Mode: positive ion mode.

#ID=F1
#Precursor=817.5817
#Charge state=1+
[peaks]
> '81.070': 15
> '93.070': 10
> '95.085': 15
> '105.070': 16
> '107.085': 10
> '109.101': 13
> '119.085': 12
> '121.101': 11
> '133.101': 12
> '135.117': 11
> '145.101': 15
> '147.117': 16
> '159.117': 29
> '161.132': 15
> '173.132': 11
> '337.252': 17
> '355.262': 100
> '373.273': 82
Ion formula C48H81O10+; adduct and structure open. Class: Steroids and steroid derivatives. Confidence 1.00. Observed at 5.7 min.
Peak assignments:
  m/z 373.273 C24H37O3+
  m/z 355.262 C24H35O2+
  m/z 337.252 C24H33O+
  m/z 173.132 C13H17+
  m/z 161.132 C12H17+
  m/z 159.117 C12H15+
  m/z 147.117 C11H15+
  m/z 145.101 C11H13+
  m/z 135.117 C10H15+
  m/z 133.101 C10H13+
  m/z 121.101 C9H13+
  m/z 119.085 C9H11+
  m/z 109.101 C8H13+
  m/z 107.085 C8H11+
  m/z 105.070 C8H9+
  m/z 95.085 C7H11+
  m/z 93.070 C7H9+
  m/z 81.070 C6H9+
Ranked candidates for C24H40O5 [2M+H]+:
  0.30 Muricholic acid, CC(CCC(=O)O)C1CCC2C3C(O)C(O)C4CC(O)CCC4(C)C3CCC12C
  0.70 none of these

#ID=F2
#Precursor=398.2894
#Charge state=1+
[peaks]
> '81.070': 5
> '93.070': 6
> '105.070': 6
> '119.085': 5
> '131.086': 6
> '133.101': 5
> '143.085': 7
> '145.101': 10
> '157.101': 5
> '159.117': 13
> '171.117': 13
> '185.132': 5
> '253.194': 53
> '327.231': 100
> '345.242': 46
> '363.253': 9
Ion C22H40NO5+, likely [M+NH4]+ of C22H36O5; structure open. Class: Steroids and steroid derivatives. Confidence 0.97. Observed at 5.7 min.
Peak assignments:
  m/z 363.253 C22H35O4+ loss of H2O + NH3
  m/z 345.242 C22H33O3+ loss of 2 H2O + NH3
  m/z 327.231 C22H31O2+ loss of H9NO3
  m/z 253.194 C19H25+
  m/z 185.132 C14H17+
  m/z 171.117 C13H15+
  m/z 159.117 C12H15+
  m/z 157.101 C12H13+
  m/z 145.101 C11H13+
  m/z 143.085 C11H11+
  m/z 133.101 C10H13+
  m/z 131.086 C10H11+
  m/z 119.085 C9H11+
  m/z 105.070 C8H9+
  m/z 93.070 C7H9+
  m/z 81.070 C6H9+
Ranked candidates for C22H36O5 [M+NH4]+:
  0.40 Bisnorcholic acid, CC(C(=O)O)C1CCC2C3C(O)CC4CC(O)CCC4(C)C3CC(O)C12C
  0.08 Dinoravicholic acid, CC(C(=O)O)C1C(O)CC2C3C(O)CC4CC(O)CCC4(C)C3CCC21C
  0.05 Dinorhyocholic acid, CC(C(=O)O)C1CCC2C3C(O)C(O)C4CC(O)CCC4(C)C3CCC12C
  0.47 none of these

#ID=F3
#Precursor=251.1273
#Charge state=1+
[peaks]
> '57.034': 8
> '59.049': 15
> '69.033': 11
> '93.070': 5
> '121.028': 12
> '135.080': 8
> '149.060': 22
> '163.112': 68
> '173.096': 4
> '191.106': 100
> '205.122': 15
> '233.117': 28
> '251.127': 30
Ion C14H19O4+, likely [M+H]+ of C14H18O4; structure open. Confidence 0.91. Observed at 5.8 min.
Peak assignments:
  m/z 251.127 precursor
  m/z 233.117 C14H17O3+ loss of H2O
  m/z 205.122 C13H17O2+ loss of CH2O2
  m/z 191.106 C12H15O2+ loss of C2H4O2
  m/z 173.096 C12H13O+ loss of C2H6O3
  m/z 163.112 C11H15O+ loss of C3H4O3
  m/z 149.060 C9H9O2+
  m/z 135.080 C9H11O+
  m/z 121.028 C7H5O2+
  m/z 93.070 C7H9+
  m/z 69.033 C4H5O+
  m/z 59.049 C3H7O+
  m/z 57.034 C3H5O+

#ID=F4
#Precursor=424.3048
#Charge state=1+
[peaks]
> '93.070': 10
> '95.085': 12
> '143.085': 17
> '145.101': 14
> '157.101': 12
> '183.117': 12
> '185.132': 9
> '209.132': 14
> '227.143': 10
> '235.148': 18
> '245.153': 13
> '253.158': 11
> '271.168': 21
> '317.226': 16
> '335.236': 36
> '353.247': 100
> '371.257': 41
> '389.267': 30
Ion formula C24H42NO5+; adduct and structure open. Class: Steroids and steroid derivatives. Confidence 1.00. Observed at 5.8 min.
Peak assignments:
  m/z 389.267 C24H37O4+ loss of H2O + NH3
  m/z 371.257 C24H35O3+ loss of 2 H2O + NH3
  m/z 353.247 C24H33O2+ loss of H9NO3
  m/z 335.236 C24H31O+ loss of H11NO4
  m/z 227.143 C16H19O+
  m/z 209.132 C16H17+
  m/z 185.132 C14H17+
  m/z 183.117 C14H15+
  m/z 157.101 C12H13+
  m/z 145.101 C11H13+
  m/z 143.085 C11H11+
  m/z 95.085 C7H11+
  m/z 93.070 C7H9+

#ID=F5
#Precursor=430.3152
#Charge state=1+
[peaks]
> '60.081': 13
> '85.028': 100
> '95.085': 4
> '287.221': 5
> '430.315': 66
acylcarnitine; CAR 16:1;O2; C23H43NO6; [M+H]+. Observed at 5.8 min.
Peak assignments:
  m/z 430.315 precursor
  m/z 287.221 C16H31O4+
  m/z 95.085 C7H11+
  m/z 85.028 C4H5O2+
  m/z 60.081 C3H10N+

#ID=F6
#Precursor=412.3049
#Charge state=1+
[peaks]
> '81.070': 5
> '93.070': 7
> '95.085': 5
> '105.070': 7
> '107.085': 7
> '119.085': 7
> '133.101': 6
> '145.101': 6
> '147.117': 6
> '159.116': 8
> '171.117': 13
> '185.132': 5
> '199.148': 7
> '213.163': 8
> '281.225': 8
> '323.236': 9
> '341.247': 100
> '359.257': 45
Ion formula C23H42NO5+; adduct and structure open. Confidence 1.00. Observed at 5.8 min.
Peak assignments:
  m/z 359.257 C23H35O3+ loss of 2 H2O + NH3
  m/z 341.247 C23H33O2+ loss of H9NO3
  m/z 323.236 C23H31O+ loss of H11NO4
  m/z 281.225 C21H29+
  m/z 213.163 C16H21+
  m/z 199.148 C15H19+
  m/z 185.132 C14H17+
  m/z 171.117 C13H15+
  m/z 159.116 C12H15+
  m/z 147.117 C11H15+
  m/z 145.101 C11H13+
  m/z 133.101 C10H13+
  m/z 119.085 C9H11+
  m/z 107.085 C8H11+
  m/z 105.070 C8H9+
  m/z 95.085 C7H11+
  m/z 93.070 C7H9+
  m/z 81.070 C6H9+

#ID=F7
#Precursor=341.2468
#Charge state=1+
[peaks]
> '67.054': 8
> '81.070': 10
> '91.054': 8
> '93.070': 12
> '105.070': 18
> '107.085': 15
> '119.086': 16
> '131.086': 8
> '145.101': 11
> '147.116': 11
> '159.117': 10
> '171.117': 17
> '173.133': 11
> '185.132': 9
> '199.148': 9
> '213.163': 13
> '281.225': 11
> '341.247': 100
Ion formula C23H33O2+; adduct and structure open. Class: Steroids and steroid derivatives. Confidence 1.00. Observed at 5.8 min.
Peak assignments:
  m/z 341.247 precursor
  m/z 281.225 C21H29+ loss of C2H4O2
  m/z 213.163 C16H21+
  m/z 199.148 C15H19+
  m/z 185.132 C14H17+
  m/z 173.133 C13H17+
  m/z 171.117 C13H15+
  m/z 159.117 C12H15+
  m/z 147.116 C11H15+
  m/z 145.101 C11H13+
  m/z 131.086 C10H11+
  m/z 119.086 C9H11+
  m/z 107.085 C8H11+
  m/z 105.070 C8H9+
  m/z 93.070 C7H9+
  m/z 91.054 C7H7+
  m/z 81.070 C6H9+
  m/z 67.054 C5H7+

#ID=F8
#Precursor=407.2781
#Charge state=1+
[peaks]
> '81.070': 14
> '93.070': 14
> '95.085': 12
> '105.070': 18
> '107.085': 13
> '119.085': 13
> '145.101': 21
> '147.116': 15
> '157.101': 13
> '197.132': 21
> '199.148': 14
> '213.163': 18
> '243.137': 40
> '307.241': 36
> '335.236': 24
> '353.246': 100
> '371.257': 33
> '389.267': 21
3-alpha-7-beta-12-keto, C24H38O5, [M+H]+, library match (level 2). SMILES C1CC(O)CC2CC(O)C3C(CC(=O)C4(C)C(C(C)CCC(=O)O)CCC34)C12C. Observed at 5.8 min.
Peak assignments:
  m/z 389.267 C24H37O4+ loss of H2O
  m/z 371.257 C24H35O3+ loss of 2 H2O
  m/z 353.246 C24H33O2+ loss of 3 H2O
  m/z 335.236 C24H31O+ loss of H8O4
  m/z 307.241 C23H31+
  m/z 213.163 C16H21+
  m/z 199.148 C15H19+
  m/z 197.132 C15H17+
  m/z 157.101 C12H13+
  m/z 147.116 C11H15+
  m/z 145.101 C11H13+
  m/z 119.085 C9H11+
  m/z 107.085 C8H11+
  m/z 105.070 C8H9+
  m/z 95.085 C7H11+
  m/z 93.070 C7H9+
  m/z 81.070 C6H9+

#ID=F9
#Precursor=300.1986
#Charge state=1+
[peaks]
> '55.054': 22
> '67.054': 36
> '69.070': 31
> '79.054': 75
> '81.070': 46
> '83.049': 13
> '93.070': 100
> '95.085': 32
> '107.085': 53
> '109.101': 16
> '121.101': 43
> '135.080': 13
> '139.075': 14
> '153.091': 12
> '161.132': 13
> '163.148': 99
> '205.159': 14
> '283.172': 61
Ion formula C16H30NO2S+; adduct and structure open. Confidence 0.93. Observed at 5.8 min.
Peak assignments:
  m/z 283.172 C16H27O2S+ loss of NH3
  m/z 205.159 C14H21O+ loss of C2H9NOS
  m/z 163.148 C12H19+
  m/z 161.132 C12H17+
  m/z 153.091 C9H13O2+
  m/z 139.075 C8H11O2+
  m/z 135.080 C9H11O+
  m/z 121.101 C9H13+
  m/z 109.101 C8H13+
  m/z 107.085 C8H11+
  m/z 95.085 C7H11+
  m/z 93.070 C7H9+
  m/z 83.049 C5H7O+
  m/z 81.070 C6H9+
  m/z 79.054 C6H7+
  m/z 69.070 C5H9+
  m/z 67.054 C5H7+
  m/z 55.054 C4H7+

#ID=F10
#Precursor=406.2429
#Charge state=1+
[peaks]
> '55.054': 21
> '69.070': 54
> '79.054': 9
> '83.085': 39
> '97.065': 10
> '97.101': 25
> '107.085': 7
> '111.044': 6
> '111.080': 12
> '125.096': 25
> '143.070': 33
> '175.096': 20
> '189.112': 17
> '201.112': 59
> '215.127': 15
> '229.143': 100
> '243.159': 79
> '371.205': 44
Ion C19H36NO8+, likely [M+NH4]+ of C19H32O8; structure open. Confidence 0.92. Observed at 5.9 min.
Peak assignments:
  m/z 371.205 C19H31O7+ loss of H2O + NH3
  m/z 243.159 C13H23O4+
  m/z 229.143 C12H21O4+
  m/z 215.127 C11H19O4+
  m/z 201.112 C10H17O4+
  m/z 189.112 C9H17O4+
  m/z 175.096 C8H15O4+
  m/z 143.070 C7H11O3+
  m/z 125.096 C8H13O+
  m/z 111.080 C7H11O+
  m/z 111.044 C6H7O2+
  m/z 107.085 C8H11+
  m/z 97.101 C7H13+
  m/z 97.065 C6H9O+
  m/z 83.085 C6H11+
  m/z 79.054 C6H7+
  m/z 69.070 C5H9+
  m/z 55.054 C4H7+

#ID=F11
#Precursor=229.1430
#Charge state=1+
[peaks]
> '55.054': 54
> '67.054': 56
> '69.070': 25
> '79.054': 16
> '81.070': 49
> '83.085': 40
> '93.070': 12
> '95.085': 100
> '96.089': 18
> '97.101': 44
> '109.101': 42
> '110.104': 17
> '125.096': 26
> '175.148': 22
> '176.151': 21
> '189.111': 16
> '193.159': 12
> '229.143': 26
Ion formula C12H21O4+; adduct and structure open. Confidence 0.99. Observed at 5.9 min.
Peak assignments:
  m/z 229.143 precursor
  m/z 189.111 C9H17O4+ loss of C3H4
  m/z 125.096 C8H13O+
  m/z 109.101 C8H13+
  m/z 97.101 C7H13+
  m/z 95.085 C7H11+
  m/z 93.070 C7H9+
  m/z 83.085 C6H11+
  m/z 81.070 C6H9+
  m/z 79.054 C6H7+
  m/z 69.070 C5H9+
  m/z 67.054 C5H7+
  m/z 55.054 C4H7+
Ranked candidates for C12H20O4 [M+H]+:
  0.06 1,5-dioxacyclotetradecane-6,14-dione, O=C1CCCCCCCC(=O)OCCCO1
  0.04 2-methyl-1,4-dioxacyclotridecane-5,13-dione, CC1COC(=O)CCCCCCCC(=O)O1
  0.04 9-oxo-9-prop-2-enoxynonanoic acid, C=CCOC(=O)CCCCCCCC(=O)O (in silico)
  0.86 none of these

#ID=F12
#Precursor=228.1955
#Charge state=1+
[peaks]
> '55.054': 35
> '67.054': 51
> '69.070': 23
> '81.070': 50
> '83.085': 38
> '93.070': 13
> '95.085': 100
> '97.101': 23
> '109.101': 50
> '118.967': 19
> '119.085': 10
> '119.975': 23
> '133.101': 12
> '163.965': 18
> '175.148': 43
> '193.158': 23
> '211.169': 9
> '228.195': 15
Ion formula C13H26NO2+; adduct and structure open. Confidence 0.98. Observed at 5.9 min.
Peak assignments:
  m/z 228.195 precursor
  m/z 211.169 C13H23O2+ loss of NH3
  m/z 193.158 C13H21O+ loss of H2O + NH3
  m/z 175.148 C13H19+ loss of 2 H2O + NH3
  m/z 133.101 C10H13+ loss of C3H13NO2
  m/z 119.085 C9H11+
  m/z 109.101 C8H13+
  m/z 97.101 C7H13+
  m/z 95.085 C7H11+
  m/z 93.070 C7H9+
  m/z 83.085 C6H11+
  m/z 81.070 C6H9+
  m/z 69.070 C5H9+
  m/z 67.054 C5H7+
  m/z 55.054 C4H7+

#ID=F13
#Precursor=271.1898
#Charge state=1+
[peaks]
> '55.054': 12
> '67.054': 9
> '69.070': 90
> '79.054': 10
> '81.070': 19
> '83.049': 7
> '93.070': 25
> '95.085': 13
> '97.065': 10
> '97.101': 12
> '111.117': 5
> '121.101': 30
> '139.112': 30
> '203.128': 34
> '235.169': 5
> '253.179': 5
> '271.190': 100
Ion formula C15H27O4+; adduct and structure open. Confidence 1.00. Observed at 5.9 min.
Peak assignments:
  m/z 271.190 precursor
  m/z 253.179 C15H25O3+ loss of H2O
  m/z 235.169 C15H23O2+ loss of 2 H2O
  m/z 203.128 C10H19O4+ loss of C5H8
  m/z 139.112 C9H15O+
  m/z 121.101 C9H13+
  m/z 111.117 C8H15+
  m/z 97.101 C7H13+
  m/z 97.065 C6H9O+
  m/z 95.085 C7H11+
  m/z 93.070 C7H9+
  m/z 83.049 C5H7O+
  m/z 81.070 C6H9+
  m/z 79.054 C6H7+
  m/z 69.070 C5H9+
  m/z 67.054 C5H7+
  m/z 55.054 C4H7+

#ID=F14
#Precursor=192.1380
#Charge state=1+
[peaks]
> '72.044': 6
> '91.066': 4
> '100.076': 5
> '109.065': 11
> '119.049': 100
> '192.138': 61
Ion formula C12H18NO+; adduct and structure open. Class: Benzene and substituted derivatives. Confidence 1.00. Observed at 5.9 min.
Peak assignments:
  m/z 192.138 precursor
  m/z 119.049 C8H7O+ loss of C4H11N
  m/z 109.065 C7H9O+ loss of C5H9N
  m/z 100.076 C5H10NO+ loss of C7H8
  m/z 72.044 C3H6NO+

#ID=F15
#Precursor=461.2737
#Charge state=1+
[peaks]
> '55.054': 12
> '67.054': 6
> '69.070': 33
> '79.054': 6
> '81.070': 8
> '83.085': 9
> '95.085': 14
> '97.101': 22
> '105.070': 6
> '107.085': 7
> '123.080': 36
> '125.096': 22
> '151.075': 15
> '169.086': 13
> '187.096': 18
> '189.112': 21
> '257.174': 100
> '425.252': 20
Ion C23H41O9+, likely [M+H]+ of C23H40O9; structure open. Confidence 0.96. Observed at 5.9 min.
Peak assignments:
  m/z 425.252 C23H37O7+ loss of 2 H2O
  m/z 257.174 C14H25O4+
  m/z 189.112 C9H17O4+
  m/z 187.096 C9H15O4+
  m/z 169.086 C9H13O3+
  m/z 151.075 C9H11O2+
  m/z 125.096 C8H13O+
  m/z 123.080 C8H11O+
  m/z 107.085 C8H11+
  m/z 105.070 C8H9+
  m/z 97.101 C7H13+
  m/z 95.085 C7H11+
  m/z 83.085 C6H11+
  m/z 81.070 C6H9+
  m/z 79.054 C6H7+
  m/z 69.070 C5H9+
  m/z 67.054 C5H7+
  m/z 55.054 C4H7+

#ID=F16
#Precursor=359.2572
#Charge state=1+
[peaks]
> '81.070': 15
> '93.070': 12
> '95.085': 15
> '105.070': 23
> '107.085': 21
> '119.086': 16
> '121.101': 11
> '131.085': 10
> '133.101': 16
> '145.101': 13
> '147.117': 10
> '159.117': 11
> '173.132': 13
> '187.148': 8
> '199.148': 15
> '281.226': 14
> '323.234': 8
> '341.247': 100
Ion formula C23H35O3+; adduct and structure open. Class: Steroids and steroid derivatives. Confidence 1.00. Observed at 5.9 min.
Peak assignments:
  m/z 341.247 C23H33O2+ loss of H2O
  m/z 281.226 C21H29+ loss of C2H6O3
  m/z 199.148 C15H19+
  m/z 187.148 C14H19+
  m/z 173.132 C13H17+
  m/z 159.117 C12H15+
  m/z 147.117 C11H15+
  m/z 145.101 C11H13+
  m/z 133.101 C10H13+
  m/z 131.085 C10H11+
  m/z 121.101 C9H13+
  m/z 119.086 C9H11+
  m/z 107.085 C8H11+
  m/z 105.070 C8H9+
  m/z 95.085 C7H11+
  m/z 93.070 C7H9+
  m/z 81.070 C6H9+

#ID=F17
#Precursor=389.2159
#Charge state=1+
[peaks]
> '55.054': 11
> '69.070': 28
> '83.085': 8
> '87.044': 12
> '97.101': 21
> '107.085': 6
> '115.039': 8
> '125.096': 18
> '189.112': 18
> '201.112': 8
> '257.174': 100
Ion C19H33O8+, likely [M+H]+ of C19H32O8; structure open. Confidence 0.95. Observed at 5.9 min.
Peak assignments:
  m/z 257.174 C14H25O4+
  m/z 201.112 C10H17O4+
  m/z 189.112 C9H17O4+
  m/z 125.096 C8H13O+
  m/z 115.039 C5H7O3+
  m/z 107.085 C8H11+
  m/z 97.101 C7H13+
  m/z 87.044 C4H7O2+
  m/z 83.085 C6H11+
  m/z 69.070 C5H9+
  m/z 55.054 C4H7+
Ranked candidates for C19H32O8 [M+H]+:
  0.21 CC(C)(COC(=O)CCCCCCCC(=O)O)COC(=O)CCCC(=O)O (in silico)
  0.79 none of these

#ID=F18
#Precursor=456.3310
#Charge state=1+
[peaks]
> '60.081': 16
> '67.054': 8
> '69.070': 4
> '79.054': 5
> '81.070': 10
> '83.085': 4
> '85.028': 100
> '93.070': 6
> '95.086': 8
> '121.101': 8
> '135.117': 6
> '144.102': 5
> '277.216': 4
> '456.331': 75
CAR 18:2;O2, C25H45NO6, [M+H]+; acylcarnitine by its class-specific fragments. The places of the oxygens and of any double bond are not determined. Observed at 6.0 min.
Peak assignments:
  m/z 456.331 precursor
  m/z 277.216 C18H29O2+
  m/z 144.102 C7H14NO2+
  m/z 135.117 C10H15+
  m/z 121.101 C9H13+
  m/z 95.086 C7H11+
  m/z 93.070 C7H9+
  m/z 85.028 C4H5O2+
  m/z 83.085 C6H11+
  m/z 81.070 C6H9+
  m/z 79.054 C6H7+
  m/z 69.070 C5H9+
  m/z 67.054 C5H7+
  m/z 60.081 C3H10N+

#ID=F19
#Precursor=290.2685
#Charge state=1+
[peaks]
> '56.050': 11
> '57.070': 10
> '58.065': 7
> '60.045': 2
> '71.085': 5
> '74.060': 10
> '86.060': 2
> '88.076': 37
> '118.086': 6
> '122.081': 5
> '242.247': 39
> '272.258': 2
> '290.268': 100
Ion formula C16H36NO3+; adduct and structure open. Class: Organonitrogen compounds. Confidence 0.99. Observed at 6.0 min.
Peak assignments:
  m/z 290.268 precursor
  m/z 272.258 C16H34NO2+ loss of H2O
  m/z 242.247 C15H32NO+ loss of CH4O2
  m/z 122.081 C4H12NO3+
  m/z 118.086 C5H12NO2+
  m/z 88.076 C4H10NO+
  m/z 86.060 C4H8NO+
  m/z 74.060 C3H8NO+
  m/z 71.085 C5H11+
  m/z 60.045 C2H6NO+
  m/z 58.065 C3H8N+
  m/z 57.070 C4H9+
  m/z 56.050 C3H6N+

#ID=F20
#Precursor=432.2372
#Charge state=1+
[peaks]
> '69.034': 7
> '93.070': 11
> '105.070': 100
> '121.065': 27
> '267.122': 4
Tentative composition C24H34NO6+. Confidence 0.85. Observed at 6.0 min.
Peak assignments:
  m/z 267.122 C14H19O5+
  m/z 121.065 C8H9O+
  m/z 105.070 C8H9+
  m/z 93.070 C7H9+
  m/z 69.034 C4H5O+

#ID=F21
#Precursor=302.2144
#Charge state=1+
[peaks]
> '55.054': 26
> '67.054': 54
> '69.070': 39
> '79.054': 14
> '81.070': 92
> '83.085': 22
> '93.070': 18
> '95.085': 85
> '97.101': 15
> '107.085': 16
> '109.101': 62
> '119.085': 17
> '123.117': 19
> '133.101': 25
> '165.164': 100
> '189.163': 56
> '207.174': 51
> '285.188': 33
Tentative composition C16H32NO2S+. Confidence 0.81. Observed at 6.1 min.
Peak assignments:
  m/z 285.188 C16H29O2S+ loss of NH3
  m/z 207.174 C14H23O+ loss of C2H9NOS
  m/z 189.163 C14H21+
  m/z 165.164 C12H21+
  m/z 133.101 C10H13+
  m/z 123.117 C9H15+
  m/z 119.085 C9H11+
  m/z 109.101 C8H13+
  m/z 107.085 C8H11+
  m/z 97.101 C7H13+
  m/z 95.085 C7H11+
  m/z 93.070 C7H9+
  m/z 83.085 C6H11+
  m/z 81.070 C6H9+
  m/z 79.054 C6H7+
  m/z 69.070 C5H9+
  m/z 67.054 C5H7+
  m/z 55.054 C4H7+

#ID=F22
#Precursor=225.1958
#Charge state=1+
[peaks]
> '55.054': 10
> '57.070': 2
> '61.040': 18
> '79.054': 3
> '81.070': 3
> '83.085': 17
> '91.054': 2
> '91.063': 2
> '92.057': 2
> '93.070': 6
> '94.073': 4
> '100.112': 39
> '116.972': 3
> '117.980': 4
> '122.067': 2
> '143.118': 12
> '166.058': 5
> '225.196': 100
Dicyclohexylurea, O=C(NC1CCCCC1)NC1CCCCC1; C13H24N2O, [M+H]+. No standard was run. Confidence 0.98. Observed at 6.1 min.
Peak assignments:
  m/z 225.196 precursor
  m/z 143.118 C7H15N2O+ (piece *NC(=O)NC1CCCCC1)
  m/z 100.112 C6H14N+ (piece *NC1CCCCC1)
  m/z 93.070 C7H9+
  m/z 91.054 C7H7+
  m/z 83.085 C6H11+ (piece *C1CCCCC1)
  m/z 81.070 C6H9+
  m/z 79.054 C6H7+
  m/z 57.070 C4H9+
  m/z 55.054 C4H7+
Ranked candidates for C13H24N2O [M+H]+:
  0.98 Dicyclohexylurea, O=C(NC1CCCCC1)NC1CCCCC1
  0.02 none of these

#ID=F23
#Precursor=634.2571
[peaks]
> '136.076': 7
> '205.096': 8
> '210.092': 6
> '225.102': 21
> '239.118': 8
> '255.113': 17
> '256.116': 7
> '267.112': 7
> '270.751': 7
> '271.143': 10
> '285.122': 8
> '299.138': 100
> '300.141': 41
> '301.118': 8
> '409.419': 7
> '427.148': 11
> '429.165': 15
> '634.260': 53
Unassigned. Observed at 6.1 min.

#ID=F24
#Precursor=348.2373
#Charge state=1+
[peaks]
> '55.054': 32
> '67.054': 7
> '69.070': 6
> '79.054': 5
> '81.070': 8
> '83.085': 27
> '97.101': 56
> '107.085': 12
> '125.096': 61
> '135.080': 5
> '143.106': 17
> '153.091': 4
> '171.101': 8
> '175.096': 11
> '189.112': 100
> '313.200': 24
Ion formula C17H34NO6+; adduct and structure open. Confidence 1.00. Observed at 6.1 min.
Peak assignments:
  m/z 313.200 C17H29O5+ loss of H2O + NH3
  m/z 189.112 C9H17O4+
  m/z 175.096 C8H15O4+
  m/z 171.101 C9H15O3+
  m/z 153.091 C9H13O2+
  m/z 143.106 C8H15O2+
  m/z 135.080 C9H11O+
  m/z 125.096 C8H13O+
  m/z 107.085 C8H11+
  m/z 97.101 C7H13+
  m/z 83.085 C6H11+
  m/z 81.070 C6H9+
  m/z 79.054 C6H7+
  m/z 69.070 C5H9+
  m/z 67.054 C5H7+
  m/z 55.054 C4H7+

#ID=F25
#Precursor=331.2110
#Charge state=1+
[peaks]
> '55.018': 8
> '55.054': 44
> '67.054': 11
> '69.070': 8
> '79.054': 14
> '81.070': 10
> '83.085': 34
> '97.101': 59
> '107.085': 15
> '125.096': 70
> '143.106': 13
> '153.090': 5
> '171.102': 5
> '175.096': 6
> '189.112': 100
Ion C17H31O6+, likely [M+H]+ of C17H30O6; structure open. Confidence 0.96. Observed at 6.1 min.
Peak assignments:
  m/z 189.112 C9H17O4+
  m/z 175.096 C8H15O4+
  m/z 171.102 C9H15O3+
  m/z 153.090 C9H13O2+
  m/z 143.106 C8H15O2+
  m/z 125.096 C8H13O+
  m/z 107.085 C8H11+
  m/z 97.101 C7H13+
  m/z 83.085 C6H11+
  m/z 81.070 C6H9+
  m/z 79.054 C6H7+
  m/z 69.070 C5H9+
  m/z 67.054 C5H7+
  m/z 55.054 C4H7+
  m/z 55.018 C3H3O+
Ranked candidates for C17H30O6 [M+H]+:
  0.10 O=C(O)CCCCCCCOC(=O)CCCCCCCC(=O)O (in silico)
  0.90 none of these

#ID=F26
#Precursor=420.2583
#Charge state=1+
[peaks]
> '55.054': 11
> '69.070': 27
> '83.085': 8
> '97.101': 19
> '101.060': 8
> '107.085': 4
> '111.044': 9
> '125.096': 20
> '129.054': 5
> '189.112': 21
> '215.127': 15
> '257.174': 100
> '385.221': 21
Ion C20H38NO8+, likely [M+NH4]+ of C20H34O8; structure open. Confidence 0.99. Observed at 6.1 min.
Peak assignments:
  m/z 385.221 C20H33O7+ loss of H2O + NH3
  m/z 257.174 C14H25O4+
  m/z 215.127 C11H19O4+
  m/z 189.112 C9H17O4+
  m/z 129.054 C6H9O3+
  m/z 125.096 C8H13O+
  m/z 111.044 C6H7O2+
  m/z 107.085 C8H11+
  m/z 101.060 C5H9O2+
  m/z 97.101 C7H13+
  m/z 83.085 C6H11+
  m/z 69.070 C5H9+
  m/z 55.054 C4H7+
Ranked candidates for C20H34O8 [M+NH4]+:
  0.21 CC(C)(COC(=O)CCCCCCCC(=O)O)COC(=O)CCCCC(=O)O (in silico)
  0.79 none of these

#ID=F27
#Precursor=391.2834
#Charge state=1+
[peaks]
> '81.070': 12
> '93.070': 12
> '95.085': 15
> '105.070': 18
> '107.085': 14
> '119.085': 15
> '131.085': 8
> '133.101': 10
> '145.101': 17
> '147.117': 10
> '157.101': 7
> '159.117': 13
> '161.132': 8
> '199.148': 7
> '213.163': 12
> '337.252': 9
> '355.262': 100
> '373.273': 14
cholic acid, C24H40O5, [M+H-H2O]+, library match (level 2). SMILES CC(CCC(=O)O)C1CCC2C3C(O)CC4CC(O)CCC4(C)C3CC(O)C12C. Observed at 6.1 min.
Peak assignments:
  m/z 373.273 C24H37O3+ loss of H2O
  m/z 355.262 C24H35O2+ loss of 2 H2O
  m/z 337.252 C24H33O+ loss of 3 H2O
  m/z 213.163 C16H21+
  m/z 199.148 C15H19+
  m/z 161.132 C12H17+
  m/z 159.117 C12H15+
  m/z 157.101 C12H13+
  m/z 147.117 C11H15+
  m/z 145.101 C11H13+
  m/z 133.101 C10H13+
  m/z 131.085 C10H11+
  m/z 119.085 C9H11+
  m/z 107.085 C8H11+
  m/z 105.070 C8H9+
  m/z 95.085 C7H11+
  m/z 93.070 C7H9+
  m/z 81.070 C6H9+

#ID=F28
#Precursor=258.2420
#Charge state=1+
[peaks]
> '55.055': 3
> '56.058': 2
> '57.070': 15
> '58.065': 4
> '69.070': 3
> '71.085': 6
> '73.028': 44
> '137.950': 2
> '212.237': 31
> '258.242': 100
Ion C15H32NO2+, likely [M+H]+ of C15H31NO2; structure open. Class: Carboxylic acids and derivatives. Confidence 0.85. Observed at 6.1 min.
Peak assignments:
  m/z 258.242 precursor
  m/z 212.237 C14H30N+ loss of CH2O2
  m/z 73.028 C3H5O2+
  m/z 71.085 C5H11+
  m/z 69.070 C5H9+
  m/z 58.065 C3H8N+
  m/z 57.070 C4H9+
  m/z 55.055 C4H7+

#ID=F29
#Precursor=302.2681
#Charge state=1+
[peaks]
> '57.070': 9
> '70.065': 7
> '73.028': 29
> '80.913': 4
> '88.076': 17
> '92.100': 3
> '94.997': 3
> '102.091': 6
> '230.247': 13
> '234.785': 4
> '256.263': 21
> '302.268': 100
Ion C17H36NO3+, likely [M+H]+ of C17H35NO3; structure open. Confidence 0.75. Observed at 6.1 min.
Peak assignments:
  m/z 302.268 precursor
  m/z 256.263 C16H34NO+ loss of CH2O2
  m/z 230.247 C14H32NO+ loss of C3H4O2
  m/z 102.091 C5H12NO+
  m/z 88.076 C4H10NO+
  m/z 73.028 C3H5O2+
  m/z 70.065 C4H8N+
  m/z 57.070 C4H9+

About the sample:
Sample origin: Mus musculus
Acquired on: Q Exactive
This injection: material: blood serum; extract: 70% methanol; genotype: Baat knockout
Dataset: BAAT knockout mouse metabolome
Tags: Mouse, bile acid, BAAT
Repository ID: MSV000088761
